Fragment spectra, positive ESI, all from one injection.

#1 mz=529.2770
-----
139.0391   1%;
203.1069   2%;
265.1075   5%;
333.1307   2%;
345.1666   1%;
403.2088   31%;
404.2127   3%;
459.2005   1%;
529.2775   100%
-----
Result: Likely formula C28H42O8 ([M+Na]+, ion C28H42NaO8+). (p = 0.95). Retention 4.4 min.
Peak assignments: 139.0391 C7H7O3+; 203.1069 C13H15O2+; 265.1075 C14H17O5+; 333.1307 C16H22NaO6+; 345.1666 C18H26NaO5+; 403.2088 C21H32NaO6+; 459.2005 C23H32NaO8+ (C5H10 lost); 529.2775 C28H42NaO8+ precursor

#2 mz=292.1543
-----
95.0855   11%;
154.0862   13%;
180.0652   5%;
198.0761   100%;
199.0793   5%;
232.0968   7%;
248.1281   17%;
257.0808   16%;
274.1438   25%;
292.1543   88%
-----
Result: Likely formula C16H21NO4 ([M+H]+, ion C16H22NO4+). (p = 0.77). Retention 4.5 min.
Peak assignments: 95.0855 C7H11+; 154.0862 C8H12NO2+; 180.0652 C9H10NO3+; 198.0761 C9H12NO4+ (C7H10 lost); 232.0968 C13H14NO3+ (C3H8O lost); 248.1281 C14H18NO3+ (C2H4O lost); 274.1438 C16H20NO3+ (H2O lost); 292.1543 C16H22NO4+ precursor

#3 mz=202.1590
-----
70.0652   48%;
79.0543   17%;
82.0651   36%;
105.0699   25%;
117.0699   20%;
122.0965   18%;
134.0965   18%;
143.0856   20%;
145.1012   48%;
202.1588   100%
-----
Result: Composition C14H20N+; not identified further. (p = 0.99). Retention 4.5 min.
Peak assignments: 70.0652 C4H8N+; 79.0543 C6H7+; 82.0651 C5H8N+; 105.0699 C8H9+ (C6H11N lost); 117.0699 C9H9+ (C5H11N lost); 122.0965 C8H12N+ (C6H8 lost); 134.0965 C9H12N+ (C5H8 lost); 143.0856 C11H11+ (C3H9N lost); 145.1012 C11H13+ (C3H7N lost); 202.1588 C14H20N+ precursor

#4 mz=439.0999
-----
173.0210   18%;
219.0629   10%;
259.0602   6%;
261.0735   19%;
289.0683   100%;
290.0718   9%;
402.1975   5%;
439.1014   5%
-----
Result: Likely formula C21H20O9 ([M+Na]+, ion C21H20NaO9+). (p = 0.99). Retention 4.5 min.
Candidates for C21H20O9 [M+Na]+, with the chance of each: Pinophilin G, Cc1cc(O)cc(O)c1C(=O)OC1C2COC(C=CC(=O)O)=CC2=CC(=O)C1(C)O, p=8%; Purpurquinone A, CC=CC1=CC2=CC(=O)C(C)(OC(=O)c3c(C)cc(O)cc3O)C(=O)C2(O)C(O)O1, p=6%; none of these, p=86%
Peak assignments: 173.0210 C8H6NaO3+; 219.0629 C10H12NaO4+; 259.0602 C14H11O5+; 261.0735 C12H14NaO5+; 289.0683 C13H14NaO6+; 439.1014 C21H20NaO9+ precursor

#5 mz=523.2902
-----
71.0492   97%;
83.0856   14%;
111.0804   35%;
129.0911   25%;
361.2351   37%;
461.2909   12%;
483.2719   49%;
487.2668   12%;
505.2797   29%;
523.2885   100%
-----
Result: Composition C28H43O9+; not identified further. (p = 0.93). Retention 4.5 min.
Peak assignments: 71.0492 C4H7O+; 83.0856 C6H11+; 111.0804 C7H11O+; 129.0911 C7H13O2+; 461.2909 C27H41O6+ (CH2O3 lost); 505.2797 C28H41O8+ (H2O lost); 523.2885 C28H43O9+ precursor

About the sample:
Species: Alternaria
Instrument: Q Exactive
Study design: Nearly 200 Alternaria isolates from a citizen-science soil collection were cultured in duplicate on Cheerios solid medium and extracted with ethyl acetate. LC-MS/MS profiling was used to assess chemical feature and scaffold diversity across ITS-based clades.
Time: 3 weeks
Extract: ethyl acetate
Method: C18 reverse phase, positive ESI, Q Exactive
Material: fungal culture extract
Study: Chemical and Genetic Fungal Diversity
